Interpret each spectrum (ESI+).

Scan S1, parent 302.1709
dominant: 126.0916 [C7H12NO+] | intermediate: 84.0815 [C5H10N+],89.0603 [C4H9O2+],116.0710 [C5H10NO2+],133.0861 [C6H13O3+],173.0923 [C7H13N2O3+] | minor: 70.0660 [C4H8N+],84.0451,113.0601,127.0951,130.0502,168.0518,189.1236,213.1235 [C10H17N2O3+ loss of C3H7NO2]
Annotation: Ion formula C13H24N3O5+; adduct and structure open. This ion alone may not settle the call. Confidence 0.95. RT = 1.8 min

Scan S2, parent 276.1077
dominant: 138.0551 [C7H8NO2+] | intermediate: 84.0451 [C4H6NO+],97.0290 [C5H5O2+],126.0553 [C6H8NO2+],130.0501 [C5H8NO3+],144.0657 [C6H10NO3+],168.0657 [C8H10NO3+] | minor: 98.0606 [C5H8NO+],109.0289 [C6H5O2+],127.0393,139.0585,142.0500,186.0764 [C8H12NO4+ loss of C3H6O3],192.0658,238.0714,239.0743
Annotation: Ion formula C11H18NO7+; adduct and structure open. Class: Organooxygen compounds. Confidence 1.00. RT = 1.5 min

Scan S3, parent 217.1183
dominant: 112.0761 [C6H10NO+],130.0501 [C5H8NO3+ loss of C4H9NO] | intermediate: 70.0659 [C4H8N+],84.0450 [C4H6NO+],86.0607 [C4H8NO+],116.0709 [C5H10NO2+],126.0916 [C7H12NO+ loss of C2H5NO3],129.1025 [C6H13N2O+ loss of C3H4O3],154.0865 [C8H12NO2+ loss of CH5NO2],157.0972 [C7H13N2O2+ loss of C2H4O2],158.0812 [C7H12NO3+ loss of C2H5NO],169.0610 [C7H9N2O3+ loss of C2H8O],171.1129 [C8H15N2O2+ loss of CH2O2],173.0922 [C7H13N2O3+ loss of C2H4O],175.1080 [C7H15N2O3+ loss of C2H2O],200.0920 [C9H14NO4+ loss of NH3] | minor: 126.0550 [C6H8NO2+ loss of C3H9NO2],199.0720
Annotation: Ion C9H17N2O4+, likely [M+H]+ of C9H16N2O4; structure open. Class: Carboxylic acids and derivatives. Confidence 0.95. RT = 1.5 min.
Chance of each structure for C9H16N2O4 [M+H]+: 2,5-Bis(acetylamino)pentanoic acid, CC(=O)NCCCC(NC(C)=O)C(=O)O (0.30); none of these (0.70)

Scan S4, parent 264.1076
dominant: 202.0713 [C8H12NO5+ loss of C2H6O2],204.0869 [C8H14NO5+ loss of C2H4O2],264.1081 [C10H18NO7+ precursor] | intermediate: 86.0607 [C4H8NO+],100.0762 [C5H10NO+],115.0870,130.0501 [C5H8NO3+],133.0974,135.0918,158.0812 [C7H12NO3+],178.1342,218.1025 [C9H16NO5+ loss of CH2O2],220.1445,224.1395,236.1131 [C9H18NO6+ loss of CO],244.1180,245.1500,246.0970 [C10H16NO6+ loss of H2O]
Annotation: Ion formula C10H18NO7+; adduct and structure open. Class: Carboxylic acids and derivatives. Confidence 1.00. RT = 1.8 min

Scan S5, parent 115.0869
dominant: 70.0659 [C4H8N+ loss of CH3NO] | intermediate: 59.9912,88.0222,115.0870 [C5H11N2O+ precursor] | minor: 68.0503,71.0693,73.0476,81.9965,91.0018,97.0765 [C5H9N2+ loss of H2O],98.0606 [C5H8NO+ loss of NH3]
Annotation: Ion formula C5H11N2O+; adduct and structure open. May be an in-source fragment. Confidence 0.94. RT = 1.7 min

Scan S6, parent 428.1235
dominant: 144.0657 [C6H10NO3+] | intermediate: 70.0659 [C4H8N+],97.0290 [C5H5O2+],98.0606 [C5H8NO+],116.0710 [C5H10NO2+],134.0272 [C4H8NO2S+] | minor: 56.0504 [C3H6N+],114.0917 [C6H12NO+],118.0324 [C4H8NOS+],137.0459 [C5H5N4O+],142.0864 [C7H12NO2+],145.0705,160.0430 [C6H10NO2S+],176.0377 [C6H10NO3S+],186.0587 [C8H12NO2S+],224.1030 [C10H14N3O3+],232.0638,270.1086 [C11H16N3O5+]
Annotation: Ion C16H22N5O7S+, likely [M+H]+ of C16H21N5O7S; structure open. Class: 5'-deoxyribonucleosides. Confidence 0.94. RT = 1.7 min.
Chance of each structure for C16H21N5O7S [M+H]+: CC(=O)NC(CCSCC1OC(n2cnc3c(O)ncnc32)C(O)C1O)C(=O)O (in silico) (0.19); none of these (0.81)

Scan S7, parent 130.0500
dominant: 84.0451 [C4H6NO+ loss of CH2O2] | intermediate: 57.0708,60.0453 [C2H6NO+ loss of C3H2O2],74.0972,84.0814,85.0403,87.0047,112.0761,130.0501 [C5H8NO3+ precursor] | minor: 69.0343 [C4H5O+ loss of CH3NO2],70.0660,77.9995,82.0658,86.0607 [C4H8NO+ loss of CO2],88.0050,88.0764,113.9642,128.0710
Annotation: Ion formula C5H8NO3+; adduct and structure open. May be an in-source fragment. Confidence 0.96. RT = 1.8 min

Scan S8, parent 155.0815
dominant: 155.0816 [C7H11N2O2+ precursor] | intermediate: 137.0711 [C7H9N2O+ loss of H2O],138.0551 [C7H8NO2+ loss of NH3] | minor: 70.0660 [C4H8N+ loss of C3H3NO2],84.0815 [C5H10N+ loss of C2HNO2],95.0609 [C5H7N2+ loss of C2H4O2],97.0654 [C6H9O+ loss of CH2N2O],98.0606 [C5H8NO+ loss of C2H3NO],107.0610 [C6H7N2+ loss of CH4O2],109.0527,110.0605 [C6H8NO+ loss of CH3NO],114.0554 [C5H8NO2+ loss of C2H3N],126.0916,127.0869 [C6H11N2O+ loss of CO],135.0918,138.0309,153.1025,153.1276
Annotation: Ion formula C7H11N2O2+; adduct and structure open. Confidence 1.00. RT = 1.6 min

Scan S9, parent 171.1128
dominant: 115.0870 [C5H11N2O+ loss of C3H4O] | intermediate: 153.1024 [C8H13N2O+ loss of H2O],171.1130 [C8H15N2O2+ precursor] | minor: 57.0344,70.0659 [C4H8N+],116.0904,129.1025 [C6H13N2O+ loss of C2H2O]
Annotation: Ion formula C8H15N2O2+; adduct and structure open. Confidence 1.00. RT = 1.7 min

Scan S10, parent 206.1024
dominant: 188.0919 [C8H14NO4+ loss of H2O] | intermediate: 138.0551 [C7H8NO2+ loss of CH8O3],144.0657 [C6H10NO3+ loss of C2H6O2],164.0920 [C6H14NO4+ loss of C2H2O],166.0725 | minor: 60.0453,76.0765 [C3H10NO+],97.0290,98.0607 [C5H8NO+],126.0552 [C6H8NO2+ loss of C2H8O3],128.0709 [C6H10NO2+ loss of C2H6O3],146.0814 [C6H12NO3+ loss of C2H4O2],186.0764,189.0953,190.0724 [C7H12NO5+ loss of CH4],195.0515,204.0868,206.1022 [C8H16NO5+ precursor]
Annotation: Ion C8H16NO5+, likely [M+H]+ of C8H15NO5; structure open. Confidence 0.84. RT = 1.7 min.
Chance of each structure for C8H15NO5 [M+H]+: CC(CO)NC(CCC(=O)O)C(=O)O (0.08); 2-(Acetylamino)-2,6-Dideoxy-Alpha-Galactopyranose, CC(=O)NC1C(O)OC(C)C(O)C1O (0.06); none of these (0.86)

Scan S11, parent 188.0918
dominant: 130.0501 [C5H8NO3+ loss of C3H6O] | intermediate: 81.0342 [C5H5O+],84.0451 [C4H6NO+],110.0605 [C6H8NO+ loss of C2H6O3],140.0708 [C7H10NO2+ loss of CH4O2],144.1020 [C7H14NO2+ loss of CO2],162.0551,188.0920 [C8H14NO4+ precursor] | minor: 98.0606 [C5H8NO+ loss of C3H6O3],101.0715,102.0918 [C5H12NO+ loss of C3H2O3],115.0870,128.0709 [C6H10NO2+ loss of C2H4O2],144.0658 [C6H10NO3+ loss of C2H4O],147.0765,152.0708 [C8H10NO2+ loss of 2 H2O],170.0812 [C8H12NO3+ loss of H2O],172.0605 [C7H10NO4+ loss of CH4]
Annotation: Ion formula C8H14NO4+; adduct and structure open. Confidence 0.99. Co-elutes with S10, which gives this ion as a fragment: possibly formed in the source. RT = 1.7 min

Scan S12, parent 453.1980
dominant: 227.1028 [C10H15N2O4+] | intermediate: 116.0710 [C5H10NO2+],155.0105,209.0924 [C10H13N2O3+],228.1061,299.2582 | minor: 57.0708 [C4H9+],69.0707 [C5H9+],70.0660 [C4H8N+],71.0864 [C5H11+],81.0706 [C6H9+],84.0450 [C4H6NO+],95.0861 [C7H11+],109.1017 [C8H13+],147.0587,181.0973 [C9H13N2O2+],213.1239,300.2616
Annotation: Ion formula C20H29N4O8+; adduct and structure open. Confidence 0.93. RT = 1.6 min

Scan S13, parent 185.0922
dominant: 70.0659 [C4H8N+],115.0869 [C5H11N2O+ loss of C3H2O2],185.0923 [C8H13N2O3+ precursor] | intermediate: 60.0453 [C2H6NO+],84.0451 [C4H6NO+],98.0606 [C5H8NO+ loss of C3H5NO2],125.0712 [C6H9N2O+ loss of C2H4O2],126.0552 [C6H8NO2+ loss of C2H5NO],137.0711 [C7H9N2O+ loss of CH4O2],138.0551 [C7H8NO2+ loss of CH5NO],144.0656 [C6H10NO3+ loss of C2H3N],157.0973 [C7H13N2O2+ loss of CO],162.0550,167.0815 [C8H11N2O2+ loss of H2O],167.1182 | minor: 139.0867 [C7H11N2O+ loss of CH2O2],140.0708 [C7H10NO2+ loss of CH3NO],168.0657 [C8H10NO3+ loss of NH3]
Annotation: Ion formula C8H13N2O3+; adduct and structure open. Confidence 1.00. RT = 1.5 min

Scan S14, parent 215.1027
dominant: 70.0660 [C4H8N+],112.0761 [C6H10NO+],116.0710 [C5H10NO2+ loss of C4H5NO2],137.0711 [C7H9N2O+ loss of C2H6O3],197.0921 [C9H13N2O3+ loss of H2O],215.1028 [C9H15N2O4+ precursor] | intermediate: 84.0815 [C5H10N+],115.0870 [C5H11N2O+],125.0713 [C6H9N2O+ loss of C3H6O3],126.0916 [C7H12NO+ loss of C2H3NO3],127.0869 [C6H11N2O+ loss of C3H4O3],140.0707 [C7H10NO2+ loss of C2H5NO2],156.0658 [C7H10NO3+ loss of C2H5NO],157.0974 [C7H13N2O2+ loss of C2H2O2],173.0923 [C7H13N2O3+ loss of C2H2O],179.0817 [C9H11N2O2+ loss of 2 H2O],196.0973,213.1236
Annotation: Ion C9H15N2O4+, likely [M+H]+ of C9H14N2O4; structure open. Confidence 0.84. RT = 1.7 min

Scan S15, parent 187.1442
dominant: 128.1073 [C7H14NO+ loss of C2H5NO],145.1337 [C7H17N2O+ loss of C2H2O] | intermediate: 81.0342 [C5H5O+],86.0971 [C5H12N+],110.0605 [C6H8NO+ loss of C3H11NO],140.0707,185.0922,187.1443 [C9H19N2O2+ precursor] | minor: 70.0659 [C4H8N+],72.0452 [C3H6NO+],98.0606 [C5H8NO+ loss of C4H11NO],128.0709 [C6H10NO2+ loss of C3H9N],129.1109,130.0500,146.1373,149.0712,167.0817,169.0609
Annotation: C9H18N2O2, seen as [M+H]+; assigned to N-(5-acetamidopentyl)acetamide, CC(=O)NCCCCCNC(C)=O. Class: Carboxylic acids and derivatives. Confidence 0.94. RT = 1.8 min.
Chance of each structure for C9H18N2O2 [M+H]+: N-(5-acetamidopentyl)acetamide, CC(=O)NCCCCCNC(C)=O (0.94); none of these (0.06)

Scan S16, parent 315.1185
dominant: 116.0710 [C5H10NO2+],123.0556 [C6H7N2O+],255.0977 [C11H15N2O5+ loss of C2H4O2] | intermediate: 57.0708 [C4H9+],70.0659 [C4H8N+],71.0864 [C5H11+],126.0915 [C7H12NO+],173.0924 [C7H13N2O3+],297.1093 [C13H17N2O6+ loss of H2O],313.2740,315.1188 [C13H19N2O7+ precursor] | minor: 85.1020 [C6H13+],95.0862 [C7H11+],169.0977 [C8H13N2O2+],183.0769 [C8H11N2O3+],187.1082 [C8H15N2O3+],256.1011,300.0635
Annotation: Ion formula C13H19N2O7+; adduct and structure open. Confidence 0.96. RT = 1.8 min

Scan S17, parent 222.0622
dominant: 136.0620 [C5H6N5+ loss of C3H2O3],158.0814,204.0517 [C8H6N5O2+ loss of H2O] | intermediate: 90.0556,112.0761,126.0554 [C6H8NO2+ loss of C2N4O],138.0550,162.0413 [C6H4N5O+ loss of C2H4O2],162.0764,178.0728 [C7H8N5O+ loss of CO2],204.0868,222.0627 [C8H8N5O3+ precursor] | minor: 60.0453,86.0607,116.0710,137.0461 [C5H5N4O+ loss of C3H3NO2],144.0656,205.0561
Annotation: Ion C8H8N5O3+, likely [M+H]+ of C8H7N5O3; structure open. Class: Imidazopyrimidines. Confidence 0.97. RT = 1.8 min.
Chance of each structure for C8H7N5O3 [M+H]+: O=C(O)CC(=O)Nc1ncnc2nc[nH]c12 (in silico) (0.18); none of these (0.82)

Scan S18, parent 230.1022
dominant: 126.0916 [C7H12NO+] | intermediate: 58.0661 [C3H8N+],82.0658 [C5H8N+],84.0815 [C5H10N+],86.0607 [C4H8NO+],97.0290 [C5H5O2+],98.0606 [C5H8NO+],124.0760 [C7H10NO+],141.1024,182.0815 [C9H12NO3+ loss of CH4O2],183.1132,187.1080,189.1238,194.0815 [C10H12NO3+ loss of 2 H2O],211.1080,212.0921 [C10H14NO4+ loss of H2O],230.1022 [C10H16NO5+ precursor] | minor: 155.0452
Annotation: Ion formula C10H16NO5+; adduct and structure open. Confidence 0.98. RT = 1.8 min.
Chance of each structure for C10H17NO6 [M+H-H2O]+: Linamarin, CC(C)(C#N)OC1OC(CO)C(O)C(O)C1O (0.14); none of these (0.86)

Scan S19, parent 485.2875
dominant: 313.2737 [C19H37O3+] | intermediate: 155.0105 [C3H8O5P+],245.1134,311.2582,314.2772 | minor: 57.0708,70.0659,71.0863,81.0706,83.0862,85.1018,86.0971,95.0861,97.1017,98.9847,109.1016 [C8H13+],173.0212 [C3H10O6P+],312.2616
Annotation: C22H45O9P, [M+H]+: LPG 16:0 or an isomer (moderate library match). The spectrum gives chain length, not branching or attachment site. Class: lysophosphatidylglycerol. RT = 1.5 min

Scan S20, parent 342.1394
dominant: 85.0291 [C4H5O2+],145.0497 [C6H9O4+] | intermediate: 70.0659,97.0289 [C5H5O2+],126.0917,127.0392 [C6H7O3+],152.0569,163.0603 [C6H11O5+],180.0518,180.1017 [C10H14NO2+],294.0448,306.0477 | minor: 69.0343 [C4H5O+],99.0447 [C5H7O2+],116.0709,121.0651 [C8H9O+],181.0961,197.0925
Annotation: Ion formula C12H24NO10+; adduct and structure open. Confidence 0.99. RT = 1.8 min

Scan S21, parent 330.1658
dominant: 116.0710 [C5H10NO2+],126.0916 [C7H12NO+] | intermediate: 70.0660 [C4H8N+],74.0609 [C3H8NO+],187.1079 [C8H15N2O3+],189.1236 [C8H17N2O3+],195.0516,197.0922 [C9H13N2O3+],312.1556 [C14H22N3O5+ loss of H2O],316.0580 | minor: 72.0816 [C4H10N+],81.0342 [C5H5O+],84.0815 [C5H10N+],86.0971 [C5H12N+],114.0917 [C6H12NO+],199.0715 [C8H11N2O4+],217.1186 [C9H17N2O4+],311.0970
Annotation: Ion C14H24N3O6+, likely [M+H]+ of C14H23N3O6; structure open. Confidence 0.86. RT = 1.6 min.
Chance of each structure for C14H23N3O6 [M+H]+: Asp-Val-Pro, CC(C)C(NC(=O)C(N)CC(=O)O)C(=O)N1CCCC1C(=O)O (0.14); none of these (0.86)

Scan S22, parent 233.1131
dominant: 126.0916 [C7H12NO+],128.0709 [C6H10NO2+],130.0501 [C5H8NO3+] | intermediate: 62.0610 [C2H8NO+],70.0659 [C4H8N+],84.0815 [C5H10N+],114.0554 [C5H8NO2+],115.0869 [C5H11N2O+],127.0868 [C6H11N2O+],127.0952,156.0656 [C7H10NO3+ loss of C2H7NO2],159.0766 [C6H11N2O3+ loss of C3H6O2],173.0922 [C7H13N2O3+ loss of C2H4O2],174.0764 [C7H12NO4+ loss of C2H5NO],191.1029 [C7H15N2O4+ loss of C2H2O],197.0923 [C9H13N2O3+ loss of 2 H2O],215.1026 [C9H15N2O4+ loss of H2O] | minor: 189.1234 [C8H17N2O3+ loss of CO2]
Annotation: Ion C9H17N2O5+, likely [M+H]+ of C9H16N2O5; structure open. Class: Carboxylic acids and derivatives. Confidence 0.94. RT = 1.8 min.
Chance of each structure for C9H16N2O5 [M+H]+: 2-acetamido-5-(2-hydroxyethylamino)-5-oxopentanoic acid, CC(=O)NC(CCC(=O)NCCO)C(=O)O (in silico) (0.19); none of these (0.81)

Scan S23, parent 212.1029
dominant: 195.0767 [C9H11N2O3+ loss of NH3] | intermediate: 125.0712 [C6H9N2O+ loss of C3H5NO2],126.0916 [C7H12NO+ loss of C2H2N2O2],196.0802 | minor: 70.0669,84.0824,153.0660 [C7H9N2O2+ loss of C2H5NO],177.1025,195.1137
Annotation: Ion C9H14N3O3+, likely [M+H]+ of C9H13N3O3; structure open. Class: Carboxylic acids and derivatives. Confidence 0.91. RT = 1.8 min.
Chance of each structure for C9H13N3O3 [M+H]+: NC(=O)CC1NC(=O)C2CCCN2C1=O (in silico) (0.21); none of these (0.79)

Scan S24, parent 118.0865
dominant: 58.0661 [C3H8N+ loss of C2H4O2],76.0764 [C3H10NO+ loss of C2H2O],100.0762 [C5H10NO+ loss of H2O] | intermediate: 70.0659 [C4H8N+ loss of CH4O2],74.0608 [C3H8NO+ loss of C2H4O],74.0972 [C4H12N+ loss of CO2],79.0219,116.0710,118.0865 [C5H12NO2+ precursor] | minor: 55.0552 [C4H7+ loss of CH5NO2],59.0694,69.0343 [C4H5O+ loss of CH7NO],71.0500 [C4H7O+ loss of CH5NO],72.0452 [C3H6NO+ loss of C2H6O],72.0816,88.0222,98.0606,116.0169
Annotation: Ion formula C5H12NO2+; adduct and structure open. Confidence 1.00. RT = 1.5 min

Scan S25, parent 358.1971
dominant: 86.0971 [C5H12N+],116.0710 [C5H10NO2+] | intermediate: 57.0708 [C4H9+],70.0660 [C4H8N+],71.0864 [C5H11+],72.0816 [C4H10N+],116.0534 | minor: 69.0707 [C5H9+],81.0705 [C6H9+],83.0862 [C6H11+],85.1018 [C6H13+],88.0222,95.0862 [C7H11+],97.1017 [C7H13+],121.1015 [C9H13+],135.1169 [C10H15+],149.1326 [C11H17+],229.9732
Annotation: Ion C16H28N3O6+, likely [M+H]+ of C16H27N3O6; structure open. Class: Carboxylic acids and derivatives. Confidence 0.99. RT = 1.5 min

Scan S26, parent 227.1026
dominant: 116.0710 [C5H10NO2+],179.0453 [C8H7N2O3+ loss of C2H8O] | intermediate: 70.0659 [C4H8N+],84.0451 [C4H6NO+],113.0237 [C5H5O3+],136.0395 [C7H6NO2+ loss of C3H9NO2],181.0973 [C9H13N2O2+ loss of CH2O2],183.1131 [C9H15N2O2+ loss of CO2],209.0923 [C10H13N2O3+ loss of H2O],209.1286,211.1080,227.1028 [C10H15N2O4+ precursor] | minor: 72.0816 [C4H10N+],85.0291 [C4H5O2+],124.0759 [C7H10NO+],127.0394 [C6H7O3+],130.0501 [C5H8NO3+ loss of C5H7NO],191.1180
Annotation: Ion C10H15N2O4+, likely [M+H]+ of C10H14N2O4; structure open. Class: Carboxylic acids and derivatives. Confidence 0.92. RT = 1.8 min.
Chance of each structure for C10H14N2O4 [M+H]+: PyroGlu-Pro, O=C1CCC(C(=O)N2CCCC2C(=O)O)N1 (0.08); CC1NC(C(=O)N2CCCC2C(=O)O)=CO1 (0.04); none of these (0.88)

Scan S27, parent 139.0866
dominant: 121.0763 [C7H9N2+ loss of H2O],137.0459,139.0867 [C7H11N2O+ precursor] | intermediate: 100.0762 [C5H10NO+ loss of C2HN],109.0764 [C6H9N2+ loss of CH2O] | minor: 81.0342,96.0449 [C5H6NO+ loss of C2H5N],96.0689,98.9847,112.0761,122.0797
Annotation: Ion C7H11N2O+, likely [M+H]+ of C7H10N2O; structure open. Confidence 0.94. RT = 1.5 min

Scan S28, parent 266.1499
dominant: 178.1341 [C10H16N3+ loss of C3H4O3],220.1447 [C12H18N3O+ loss of CH2O2],224.1396 [C11H18N3O2+ loss of C2H2O],266.1501 [C13H20N3O3+ precursor] | intermediate: 116.0710 [C5H10NO2+],123.0919 [C7H11N2+],135.0919 [C8H11N2+],161.1074 [C10H13N2+],202.0711,204.0871,221.1483,227.1030,264.1078 | minor: 118.0325,147.0589,225.1429,246.0967,264.1346
Annotation: Ion C13H20N3O3+, likely [M+H]+ of C13H19N3O3; structure open. Class: Carboxylic acids and derivatives. Confidence 0.86. RT = 1.7 min

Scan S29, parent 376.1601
dominant: 214.1076 [C10H16NO4+] | intermediate: 215.1111,243.0879 [C11H15O6+] | minor: 85.0291,130.0501 [C5H8NO3+],196.0970 [C10H14NO3+],212.0918 [C10H14NO4+]
Annotation: Ion C16H26NO9+, likely [M+H]+ of C16H25NO9; structure open. Confidence 0.97. RT = 1.8 min

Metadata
Organism: Streptomyces nojiriensis
Acquired on: Q Exactive HF
Run details: genome: CP071139; genotype: wild type; strain: JCM 3382; material: culture extract
Study: LC-MS/MS analaysis of Streptomyces nojiriensis JCM 3382 for secondary metabolite screening
Repository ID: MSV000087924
